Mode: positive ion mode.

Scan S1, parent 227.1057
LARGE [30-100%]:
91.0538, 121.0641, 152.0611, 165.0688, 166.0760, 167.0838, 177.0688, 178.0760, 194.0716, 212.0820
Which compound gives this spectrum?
The ion is C15H15O2+. Likely class: Stilbenes. Eluted at 5.4 min.
Peaks:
  91.0538: C7H7+
  121.0641: C8H9O+
  152.0611: C12H8+•
  165.0688: C13H9+ loss of C2H6O2
  166.0760: C13H10+•
  167.0838: C13H11+ loss of C2H4O2
  177.0688: C14H9+ loss of CH6O2
  178.0760: C14H10+•
  194.0716: C14H10O+•
  212.0820: C14H12O2+•

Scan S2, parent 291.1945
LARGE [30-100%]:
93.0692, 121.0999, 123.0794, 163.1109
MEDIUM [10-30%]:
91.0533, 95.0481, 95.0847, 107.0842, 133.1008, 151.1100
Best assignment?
The ion is C18H27O3+. Eluted at 5.5 min.
Peaks:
  91.0533: C7H7+
  93.0692: C7H9+
  95.0481: C6H7O+
  95.0847: C7H11+
  107.0842: C8H11+
  123.0794: C8H11O+
  151.1100: C10H15O+
  163.1109: C11H15O+

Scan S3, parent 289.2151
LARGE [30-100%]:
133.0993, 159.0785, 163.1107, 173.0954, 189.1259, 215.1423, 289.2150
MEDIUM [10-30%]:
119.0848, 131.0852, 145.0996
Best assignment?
The ion is C19H29O2+. Eluted at 5.5 min.
Peaks:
  119.0848: C9H11+
  131.0852: C10H11+
  159.0785: C11H11O+
  163.1107: C11H15O+
  173.0954: C12H13O+
  189.1259: C13H17O+
  215.1423: C15H19O+ loss of C4H10O
  289.2150: C19H29O2+ (precursor)

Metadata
Source: Mus musculus
Instrument: maXis
Preparation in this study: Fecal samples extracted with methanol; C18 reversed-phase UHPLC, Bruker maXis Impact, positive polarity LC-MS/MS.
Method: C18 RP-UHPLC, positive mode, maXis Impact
Material: feces
Extract: methanol
Project: SEED Mouse Fecal
